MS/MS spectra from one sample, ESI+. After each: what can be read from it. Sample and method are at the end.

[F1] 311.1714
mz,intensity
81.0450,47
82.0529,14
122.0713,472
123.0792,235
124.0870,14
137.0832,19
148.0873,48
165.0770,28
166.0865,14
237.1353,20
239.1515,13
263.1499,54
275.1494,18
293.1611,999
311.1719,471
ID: Formula C14H22N4O4 ([M+H]+), rings plus double bonds: 6. No structure assigned. RT 1.9 min.
Annotated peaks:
- m/z 81.0450 C4H5N2+
- m/z 122.0713 C6H8N3+ (loss of C8H15NO4)
- m/z 123.0792 C6H9N3+•
- m/z 148.0873 C8H10N3+ (loss of C6H13NO4)
- m/z 263.1499 C13H19N4O2+ (loss of CH4O2)
- m/z 293.1611 C14H21N4O3+ (loss of H2O)
- m/z 311.1719 C14H23N4O4+ precursor

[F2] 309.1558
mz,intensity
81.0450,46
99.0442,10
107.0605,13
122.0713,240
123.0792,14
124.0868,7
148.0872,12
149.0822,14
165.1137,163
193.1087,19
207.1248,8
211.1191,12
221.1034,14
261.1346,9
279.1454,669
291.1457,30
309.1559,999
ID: Ion formula probably C14H21N4O4+. RT 2.3 min.
Annotated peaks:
- m/z 81.0450 C4H5N2+
- m/z 122.0713 C6H8N3+ (loss of C8H13NO4)
- m/z 165.1137 C8H13N4+ (loss of C6H8O4)
- m/z 279.1454 C13H19N4O3+ (loss of CH2O)
- m/z 291.1457 C14H19N4O3+ (loss of H2O)
- m/z 309.1559 C14H21N4O4+ precursor

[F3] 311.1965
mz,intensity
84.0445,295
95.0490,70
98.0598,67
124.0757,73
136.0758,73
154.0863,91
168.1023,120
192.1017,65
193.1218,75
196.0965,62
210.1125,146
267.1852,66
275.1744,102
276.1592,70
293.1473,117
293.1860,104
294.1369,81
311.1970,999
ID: Ion formula probably C16H27N2O4+. RT 3.2 min.
Annotated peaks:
- m/z 84.0445 C4H6NO+
- m/z 95.0490 C6H7O+
- m/z 98.0598 C5H8NO+
- m/z 124.0757 C7H10NO+ (loss of C9H17NO3)
- m/z 136.0758 C8H10NO+ (loss of C8H17NO3)
- m/z 154.0863 C8H12NO2+ (loss of C8H15NO2)
- m/z 168.1023 C9H14NO2+ (loss of C7H13NO2)
- m/z 192.1017 C11H14NO2+ (loss of C5H13NO2)
- m/z 193.1218 C12H17O2+ (loss of C4H10N2O2)
- m/z 196.0965 C10H14NO3+ (loss of C6H13NO)
- m/z 210.1125 C11H16NO3+ (loss of C5H11NO)
- m/z 276.1592 C16H22NO3+ (loss of H2O + NH3)
- m/z 293.1860 C16H25N2O3+ (loss of H2O)
- m/z 311.1970 C16H27N2O4+ precursor

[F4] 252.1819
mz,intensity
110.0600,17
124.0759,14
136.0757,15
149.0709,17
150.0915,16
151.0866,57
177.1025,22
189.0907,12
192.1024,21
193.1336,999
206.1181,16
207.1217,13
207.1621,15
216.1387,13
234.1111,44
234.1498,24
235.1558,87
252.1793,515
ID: Unassigned. RT 3.4 min.

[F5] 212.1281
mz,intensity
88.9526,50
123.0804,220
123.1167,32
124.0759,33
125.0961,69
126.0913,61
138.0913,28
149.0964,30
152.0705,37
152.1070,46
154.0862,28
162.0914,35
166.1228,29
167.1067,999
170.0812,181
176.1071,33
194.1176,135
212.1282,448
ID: Composition C11H18NO3+; not identified further. RT 3.5 min.
Annotated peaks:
- m/z 123.0804 C8H11O+ (loss of C3H7NO2)
- m/z 125.0961 C8H13O+ (loss of C3H5NO2)
- m/z 126.0913 C7H12NO+ (loss of C4H6O2)
- m/z 152.1070 C9H14NO+ (loss of C2H4O2)
- m/z 167.1067 C10H15O2+ (loss of CH3NO)
- m/z 170.0812 C8H12NO3+ (loss of C3H6)
- m/z 194.1176 C11H16NO2+ (loss of H2O)
- m/z 212.1282 C11H18NO3+ precursor

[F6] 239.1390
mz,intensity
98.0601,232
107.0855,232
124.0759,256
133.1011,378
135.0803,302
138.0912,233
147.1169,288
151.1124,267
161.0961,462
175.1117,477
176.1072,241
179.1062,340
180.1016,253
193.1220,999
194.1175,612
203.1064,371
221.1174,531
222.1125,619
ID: No confident match or formula. RT 3.6 min.

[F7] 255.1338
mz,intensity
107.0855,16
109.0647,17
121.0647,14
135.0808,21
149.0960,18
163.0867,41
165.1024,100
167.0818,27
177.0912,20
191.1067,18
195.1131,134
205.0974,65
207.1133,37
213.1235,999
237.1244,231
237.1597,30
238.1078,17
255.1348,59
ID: Likely formula C12H18N2O4 ([M+H]+, ion C12H19N2O4+). RT 3.6 min.
Annotated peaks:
- m/z 163.0867 C9H11N2O+ (loss of C3H8O3)
- m/z 165.1024 C9H13N2O+ (loss of C3H6O3)
- m/z 195.1131 C10H15N2O2+ (loss of C2H4O2)
- m/z 205.0974 C11H13N2O2+ (loss of CH6O2)
- m/z 213.1235 C10H17N2O3+ (loss of C2H2O)
- m/z 237.1244 C12H17N2O3+ (loss of H2O)
- m/z 255.1348 C12H19N2O4+ precursor

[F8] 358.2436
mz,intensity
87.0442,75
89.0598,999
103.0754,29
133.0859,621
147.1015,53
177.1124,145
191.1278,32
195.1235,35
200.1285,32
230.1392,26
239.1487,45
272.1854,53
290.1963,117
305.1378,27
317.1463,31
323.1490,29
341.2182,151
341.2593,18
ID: Likely formula C15H32O8 ([M+NH4]+, ion C15H36NO8+). RT 3.8 min.
Chance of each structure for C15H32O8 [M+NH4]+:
- COCCOCCOCCOCCOCCOCCOCCO (0.30)
- OCCCOCCOCCOCCOCCOCCOCCO (0.19)
- CC(O)COCCOCCOCCOCCOCCOCCO (0.17)
- CC(CO)OCCOCCOCCOCCOCCOCCO (in silico) (0.03)
- something else (0.31)
Annotated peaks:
- m/z 87.0442 C4H7O2+
- m/z 89.0598 C4H9O2+
- m/z 133.0859 C6H13O3+
- m/z 147.1015 C7H15O3+
- m/z 177.1124 C8H17O4+ (loss of C7H19NO4)
- m/z 239.1487 C10H23O6+ (loss of C5H13NO2)
- m/z 272.1854 C14H26NO4+ (loss of CH10O4)
- m/z 290.1963 C14H28NO5+ (loss of CH8O3)
- m/z 341.2182 C15H33O8+ (loss of NH3)

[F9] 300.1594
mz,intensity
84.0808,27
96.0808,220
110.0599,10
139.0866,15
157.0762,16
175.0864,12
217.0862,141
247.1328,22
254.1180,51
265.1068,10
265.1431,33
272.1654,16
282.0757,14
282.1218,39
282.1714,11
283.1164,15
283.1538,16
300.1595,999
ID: Composition C18H22NO3+; not identified further. RT 3.9 min.
Annotated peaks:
- m/z 84.0808 C5H10N+
- m/z 96.0808 C6H10N+
- m/z 110.0599 C6H8NO+ (loss of C12H14O2)
- m/z 217.0862 C13H13O3+ (loss of C5H9N)
- m/z 247.1328 C15H19O3+ (loss of C3H3N)
- m/z 254.1180 C16H16NO2+ (loss of C2H6O)
- m/z 272.1654 C17H22NO2+ (loss of CO)
- m/z 300.1595 C18H22NO3+ precursor

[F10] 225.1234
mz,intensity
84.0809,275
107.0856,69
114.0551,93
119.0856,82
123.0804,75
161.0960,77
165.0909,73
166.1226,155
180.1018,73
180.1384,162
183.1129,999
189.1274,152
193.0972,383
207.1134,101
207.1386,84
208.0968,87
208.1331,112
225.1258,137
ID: Composition C11H17N2O3+; not identified further. RT 4.0 min.
Annotated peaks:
- m/z 84.0809 C5H10N+ (loss of C6H7NO3)
- m/z 107.0856 C8H11+ (loss of C3H6N2O3)
- m/z 114.0551 C5H8NO2+ (loss of C6H9NO)
- m/z 119.0856 C9H11+ (loss of C2H6N2O3)
- m/z 123.0804 C8H11O+ (loss of C3H6N2O2)
- m/z 165.0909 C10H13O2+ (loss of CH4N2O)
- m/z 166.1226 C10H16NO+ (loss of CHNO2)
- m/z 180.1018 C10H14NO2+ (loss of CH3NO)
- m/z 183.1129 C9H15N2O2+ (loss of C2H2O)
- m/z 193.0972 C10H13N2O2+ (loss of CH4O)
- m/z 207.1134 C11H15N2O2+ (loss of H2O)
- m/z 208.0968 C11H14NO3+ (loss of NH3)
- m/z 225.1258 C11H17N2O3+ precursor

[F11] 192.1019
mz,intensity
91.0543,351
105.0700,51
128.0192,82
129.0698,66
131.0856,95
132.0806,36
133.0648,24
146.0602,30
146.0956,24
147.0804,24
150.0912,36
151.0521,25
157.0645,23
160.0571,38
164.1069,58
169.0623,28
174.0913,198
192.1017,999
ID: Composition C11H14NO2+; not identified further. RT 4.0 min.
Annotated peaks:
- m/z 91.0543 C7H7+ (loss of C4H7NO2)
- m/z 105.0700 C8H9+ (loss of C3H5NO2)
- m/z 129.0698 C10H9+ (loss of CH5NO2)
- m/z 131.0856 C10H11+ (loss of CH3NO2)
- m/z 132.0806 C9H10N+ (loss of C2H4O2)
- m/z 133.0648 C9H9O+ (loss of C2H5NO)
- m/z 146.0602 C9H8NO+ (loss of C2H6O)
- m/z 146.0956 C10H12N+ (loss of CH2O2)
- m/z 147.0804 C10H11O+ (loss of CH3NO)
- m/z 150.0912 C9H12NO+ (loss of C2H2O)
- m/z 157.0645 C11H9O+ (loss of H2O + NH3)
- m/z 164.1069 C10H14NO+ (loss of CO)
- m/z 174.0913 C11H12NO+ (loss of H2O)
- m/z 192.1017 C11H14NO2+ precursor

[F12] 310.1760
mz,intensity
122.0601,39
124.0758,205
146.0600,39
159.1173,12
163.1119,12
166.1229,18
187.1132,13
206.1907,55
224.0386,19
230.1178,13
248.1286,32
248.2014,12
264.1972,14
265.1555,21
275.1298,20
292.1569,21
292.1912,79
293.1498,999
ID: Ion formula probably C15H24N3O4+. RT 4.0 min.
Annotated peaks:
- m/z 124.0758 C7H10NO+ (loss of C8H14N2O3)
- m/z 206.1907 C14H24N+ (loss of CN2O4)
- m/z 293.1498 C15H21N2O4+ (loss of NH3)

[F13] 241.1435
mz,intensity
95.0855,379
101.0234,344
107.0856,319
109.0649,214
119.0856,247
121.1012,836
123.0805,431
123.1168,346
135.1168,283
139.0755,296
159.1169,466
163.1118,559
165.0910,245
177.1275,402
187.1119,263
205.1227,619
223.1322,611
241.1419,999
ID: No annotation. RT 4.2 min.

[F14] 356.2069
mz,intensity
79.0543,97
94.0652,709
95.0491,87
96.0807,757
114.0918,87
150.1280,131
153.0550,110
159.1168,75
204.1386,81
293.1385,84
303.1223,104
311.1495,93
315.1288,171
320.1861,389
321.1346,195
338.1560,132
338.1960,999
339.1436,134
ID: Composition C18H30NO6+; not identified further. RT 4.6 min.
Annotated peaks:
- m/z 79.0543 C6H7+
- m/z 94.0652 C6H8N+
- m/z 95.0491 C6H7O+
- m/z 96.0807 C6H10N+
- m/z 114.0918 C6H12NO+
- m/z 150.1280 C10H16N+
- m/z 153.0550 C8H9O3+
- m/z 159.1168 C12H15+ (loss of C6H15NO6)
- m/z 204.1386 C13H18NO+ (loss of C5H12O5)
- m/z 293.1385 C16H21O5+ (loss of C2H9NO)
- m/z 311.1495 C16H23O6+ (loss of C2H7N)
- m/z 320.1861 C18H26NO4+ (loss of 2 H2O)
- m/z 338.1960 C18H28NO5+ (loss of H2O)

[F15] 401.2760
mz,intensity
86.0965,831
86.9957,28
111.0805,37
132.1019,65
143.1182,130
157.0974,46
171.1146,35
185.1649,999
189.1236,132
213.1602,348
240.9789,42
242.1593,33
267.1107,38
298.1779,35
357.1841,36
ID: Likely formula C19H36N4O5 ([M+H]+, ion C19H37N4O5+). Likely class: Polypeptides. RT 4.7 min.
Annotated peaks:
- m/z 86.0965 C5H12N+
- m/z 132.1019 C6H14NO2+
- m/z 143.1182 C7H15N2O+
- m/z 157.0974 C7H13N2O2+
- m/z 185.1649 C10H21N2O+
- m/z 189.1236 C8H17N2O3+
- m/z 213.1602 C11H21N2O2+ (loss of C8H16N2O3)

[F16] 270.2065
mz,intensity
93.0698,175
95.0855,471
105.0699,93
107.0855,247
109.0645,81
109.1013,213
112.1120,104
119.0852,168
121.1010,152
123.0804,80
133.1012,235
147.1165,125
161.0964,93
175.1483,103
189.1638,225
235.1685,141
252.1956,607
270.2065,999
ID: Composition C15H28NO3+; not identified further. RT 4.7 min.
Annotated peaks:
- m/z 93.0698 C7H9+ (loss of C8H19NO3)
- m/z 95.0855 C7H11+ (loss of C8H17NO3)
- m/z 105.0699 C8H9+ (loss of C7H19NO3)
- m/z 107.0855 C8H11+ (loss of C7H17NO3)
- m/z 109.0645 C7H9O+ (loss of C8H19NO2)
- m/z 109.1013 C8H13+ (loss of C7H15NO3)
- m/z 119.0852 C9H11+ (loss of C6H17NO3)
- m/z 121.1010 C9H13+ (loss of C6H15NO3)
- m/z 123.0804 C8H11O+ (loss of C7H17NO2)
- m/z 133.1012 C10H13+ (loss of C5H15NO3)
- m/z 147.1165 C11H15+ (loss of C4H13NO3)
- m/z 175.1483 C13H19+ (loss of C2H9NO3)
- m/z 189.1638 C14H21+ (loss of CH7NO3)
- m/z 235.1685 C15H23O2+ (loss of H2O + NH3)
- m/z 252.1956 C15H26NO2+ (loss of H2O)
- m/z 270.2065 C15H28NO3+ precursor

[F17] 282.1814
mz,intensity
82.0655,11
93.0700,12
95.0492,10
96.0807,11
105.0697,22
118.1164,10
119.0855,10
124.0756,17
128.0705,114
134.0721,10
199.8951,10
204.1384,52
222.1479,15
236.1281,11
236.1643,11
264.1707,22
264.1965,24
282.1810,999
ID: Ion formula probably C14H24N3O3+. This ion alone may not settle the call. RT 4.7 min.
Annotated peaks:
- m/z 82.0655 C5H8N+
- m/z 93.0700 C7H9+ (loss of C7H15N3O3)
- m/z 95.0492 C6H7O+ (loss of C8H17N3O2)
- m/z 96.0807 C6H10N+ (loss of C8H14N2O3)
- m/z 105.0697 C8H9+ (loss of C6H15N3O3)
- m/z 119.0855 C9H11+ (loss of C5H13N3O3)
- m/z 124.0756 C7H10NO+ (loss of C7H14N2O2)
- m/z 128.0705 C6H10NO2+ (loss of C8H14N2O)
- m/z 134.0721 C7H8N3+ (loss of C7H16O3)
- m/z 204.1384 C13H18NO+ (loss of CH6N2O2)
- m/z 236.1281 C13H18NO3+ (loss of CH6N2)
- m/z 264.1707 C14H22N3O2+ (loss of H2O)
- m/z 282.1810 C14H24N3O3+ precursor

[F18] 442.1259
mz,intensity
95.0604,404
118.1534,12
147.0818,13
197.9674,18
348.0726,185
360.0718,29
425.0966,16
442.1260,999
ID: No confident match or formula. RT 4.8 min.

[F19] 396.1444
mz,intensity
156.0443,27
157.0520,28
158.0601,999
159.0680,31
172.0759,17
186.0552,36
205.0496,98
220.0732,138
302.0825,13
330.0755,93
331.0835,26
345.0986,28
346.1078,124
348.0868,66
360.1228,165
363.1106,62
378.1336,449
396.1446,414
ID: Likely formula C22H21NO6 ([M+H]+, ion C22H22NO6+). RT 4.8 min.
Annotated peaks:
- m/z 158.0601 C10H8NO+
- m/z 205.0496 C11H9O4+ (loss of C11H13NO2)
- m/z 220.0732 C12H12O4+•
- m/z 330.0755 C20H12NO4+ (loss of C2H10O2)
- m/z 346.1078 C21H16NO4+ (loss of CH6O2)
- m/z 348.0868 C20H14NO5+ (loss of C2H8O)
- m/z 360.1228 C22H18NO4+ (loss of 2 H2O)
- m/z 378.1336 C22H20NO5+ (loss of H2O)
- m/z 396.1446 C22H22NO6+ precursor

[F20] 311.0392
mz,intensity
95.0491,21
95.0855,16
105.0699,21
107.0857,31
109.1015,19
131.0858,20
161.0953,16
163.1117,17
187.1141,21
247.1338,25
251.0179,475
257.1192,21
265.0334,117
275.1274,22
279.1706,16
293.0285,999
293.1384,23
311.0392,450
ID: C13H16BrN2O2+ fits the precursor and fragments; [M+H]+ of C13H15BrN2O2. Structure not assigned. RT 5.0 min.
Annotated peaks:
- m/z 251.0179 C11H12BrN2+ (loss of C2H4O2)
- m/z 265.0334 C12H14BrN2+ (loss of CH2O2)
- m/z 293.0285 C13H14BrN2O+ (loss of H2O)
- m/z 311.0392 C13H16BrN2O2+ precursor

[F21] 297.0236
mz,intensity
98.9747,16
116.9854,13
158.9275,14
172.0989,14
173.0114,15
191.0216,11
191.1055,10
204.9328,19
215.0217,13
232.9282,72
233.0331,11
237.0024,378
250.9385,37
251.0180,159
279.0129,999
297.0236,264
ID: Likely formula C12H13BrN2O2 ([M+H]+, ion C12H14BrN2O2+). RT 5.0 min.
Annotated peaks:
- m/z 237.0024 C10H10BrN2+ (loss of C2H4O2)
- m/z 251.0180 C11H12BrN2+ (loss of CH2O2)
- m/z 279.0129 C12H12BrN2O+ (loss of H2O)
- m/z 297.0236 C12H14BrN2O2+ precursor

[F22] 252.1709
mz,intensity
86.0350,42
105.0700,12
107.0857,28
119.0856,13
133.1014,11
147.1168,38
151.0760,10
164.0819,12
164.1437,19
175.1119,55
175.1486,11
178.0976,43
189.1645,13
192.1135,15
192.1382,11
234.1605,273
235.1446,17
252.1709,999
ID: Likely formula C13H21N3O2 ([M+H]+, ion C13H22N3O2+). RT 5.0 min.
Annotated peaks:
- m/z 105.0700 C8H9+ (loss of C5H13N3O2)
- m/z 107.0857 C8H11+ (loss of C5H11N3O2)
- m/z 119.0856 C9H11+ (loss of C4H11N3O2)
- m/z 133.1014 C10H13+ (loss of C3H9N3O2)
- m/z 147.1168 C11H15+ (loss of C2H7N3O2)
- m/z 164.0819 C8H10N3O+ (loss of C5H12O)
- m/z 164.1437 C11H18N+ (loss of C2H4N2O2)
- m/z 175.1119 C12H15O+ (loss of CH7N3O)
- m/z 178.0976 C9H12N3O+ (loss of C4H10O)
- m/z 192.1135 C10H14N3O+ (loss of C3H8O)
- m/z 192.1382 C12H18NO+ (loss of CH4N2O)
- m/z 234.1605 C13H20N3O+ (loss of H2O)
- m/z 235.1446 C13H19N2O2+ (loss of NH3)
- m/z 252.1709 C13H22N3O2+ precursor

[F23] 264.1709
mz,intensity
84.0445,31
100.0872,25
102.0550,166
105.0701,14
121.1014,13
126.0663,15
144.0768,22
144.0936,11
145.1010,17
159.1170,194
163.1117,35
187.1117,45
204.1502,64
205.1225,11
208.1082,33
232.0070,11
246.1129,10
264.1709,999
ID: Composition C14H22N3O2+; not identified further. This ion alone may not settle the call. RT 5.1 min.
Annotated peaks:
- m/z 84.0445 C4H6NO+ (loss of C10H16N2O)
- m/z 100.0872 C4H10N3+ (loss of C10H12O2)
- m/z 102.0550 C4H8NO2+ (loss of C10H14N2)
- m/z 105.0701 C8H9+ (loss of C6H13N3O2)
- m/z 121.1014 C9H13+ (loss of C5H9N3O2)
- m/z 126.0663 C5H8N3O+ (loss of C9H14O)
- m/z 144.0768 C5H10N3O2+ (loss of C9H12)
- m/z 145.1010 C11H13+ (loss of C3H9N3O2)
- m/z 159.1170 C12H15+ (loss of C2H7N3O2)
- m/z 163.1117 C11H15O+ (loss of C3H7N3O)
- m/z 187.1117 C13H15O+ (loss of CH7N3O)
- m/z 204.1502 C12H18N3+ (loss of C2H4O2)
- m/z 205.1225 C13H17O2+ (loss of CH5N3)
- m/z 208.1082 C10H14N3O2+ (loss of C4H8)
- m/z 264.1709 C14H22N3O2+ precursor

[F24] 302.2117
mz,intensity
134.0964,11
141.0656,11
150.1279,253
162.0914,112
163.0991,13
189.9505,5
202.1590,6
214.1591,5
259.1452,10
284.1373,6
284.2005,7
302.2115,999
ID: Composition C19H28NO2+; not identified further. RT 5.2 min.
Annotated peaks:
- m/z 134.0964 C9H12N+ (loss of C10H16O2)
- m/z 150.1279 C10H16N+ (loss of C9H12O2)
- m/z 162.0914 C10H12NO+ (loss of C9H16O)
- m/z 302.2115 C19H28NO2+ precursor

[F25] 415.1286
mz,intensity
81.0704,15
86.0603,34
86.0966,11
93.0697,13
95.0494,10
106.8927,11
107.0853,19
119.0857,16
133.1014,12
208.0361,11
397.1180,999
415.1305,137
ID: Level 4: C24H18N2O5 | [M+H]+. RT 5.2 min.
Annotated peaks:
- m/z 397.1180 C24H17N2O4+ (loss of H2O)
- m/z 415.1305 C24H19N2O5+ precursor

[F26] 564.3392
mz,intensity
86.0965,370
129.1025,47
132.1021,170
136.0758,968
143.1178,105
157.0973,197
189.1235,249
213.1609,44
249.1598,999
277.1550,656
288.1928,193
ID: Composition C28H46N5O7+; not identified further. RT 5.4 min.
Annotated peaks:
- m/z 86.0965 C5H12N+
- m/z 129.1025 C6H13N2O+
- m/z 132.1021 C6H14NO2+
- m/z 136.0758 C8H10NO+
- m/z 143.1178 C7H15N2O+
- m/z 157.0973 C7H13N2O2+
- m/z 189.1235 C8H17N2O3+
- m/z 249.1598 C14H21N2O2+
- m/z 277.1550 C15H21N2O3+
- m/z 288.1928 C13H26N3O4+

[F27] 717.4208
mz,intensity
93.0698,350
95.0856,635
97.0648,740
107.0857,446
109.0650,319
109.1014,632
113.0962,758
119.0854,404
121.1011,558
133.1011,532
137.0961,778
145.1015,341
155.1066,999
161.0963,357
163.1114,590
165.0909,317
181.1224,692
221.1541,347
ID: Composition C40H61O11+; not identified further. RT 5.7 min.
Annotated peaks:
- m/z 93.0698 C7H9+
- m/z 95.0856 C7H11+
- m/z 97.0648 C6H9O+
- m/z 107.0857 C8H11+
- m/z 109.0650 C7H9O+
- m/z 109.1014 C8H13+
- m/z 113.0962 C7H13O+
- m/z 119.0854 C9H11+
- m/z 121.1011 C9H13+
- m/z 133.1011 C10H13+
- m/z 137.0961 C9H13O+
- m/z 145.1015 C11H13+
- m/z 155.1066 C9H15O2+
- m/z 161.0963 C11H13O+
- m/z 163.1114 C11H15O+
- m/z 165.0909 C10H13O2+
- m/z 181.1224 C11H17O2+
- m/z 221.1541 C14H21O2+

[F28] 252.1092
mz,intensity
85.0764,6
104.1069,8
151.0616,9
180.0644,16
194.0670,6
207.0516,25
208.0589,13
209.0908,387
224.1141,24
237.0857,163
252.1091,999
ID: Ion formula probably C10H14N5O3+. RT 6.0 min.
Annotated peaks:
- m/z 207.0516 C8H7N4O3+ (loss of C2H7N)
- m/z 209.0908 C8H11N5O2+•
- m/z 224.1141 C9H14N5O2+ (loss of CO)
- m/z 237.0857 C9H11N5O3+•
- m/z 252.1091 C10H14N5O3+ precursor

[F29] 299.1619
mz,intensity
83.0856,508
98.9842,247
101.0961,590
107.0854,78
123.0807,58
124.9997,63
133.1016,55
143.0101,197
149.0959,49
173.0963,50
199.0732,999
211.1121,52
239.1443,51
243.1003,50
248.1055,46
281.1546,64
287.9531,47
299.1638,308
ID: Formula C12H27O6P, ion [M+H]+. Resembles Bis(2-butoxyethyl) hydrogen phosphate (CCCCOCCOP(=O)(O)OCCOCCCC) but not peak for peak; possibly an isomer. RT 6.2 min.
Annotated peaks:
- m/z 83.0856 C6H11+
- m/z 98.9842 H4O4P+
- m/z 101.0961 C6H13O+ (loss of C6H15O5P)
- m/z 143.0101 C2H8O5P+ (loss of C10H20O)
- m/z 199.0732 C6H16O5P+ (loss of C6H12O)
- m/z 243.1003 C8H20O6P+ (loss of C4H8)
- m/z 299.1638 C12H28O6P+ precursor

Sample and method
Source given for the study: environmental samples
Mass spectrometer: Q Exactive
Study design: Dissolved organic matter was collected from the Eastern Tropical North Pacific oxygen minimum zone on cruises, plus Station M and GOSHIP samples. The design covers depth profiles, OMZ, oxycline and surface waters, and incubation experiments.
Setting: oxycline
Method: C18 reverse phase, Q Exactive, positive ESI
Material: dissolved organic matter from seawater (PPL extract)
Extract: solid phase extraction (PPL), methanol
Study: Lab ETNP 2017 and 2018
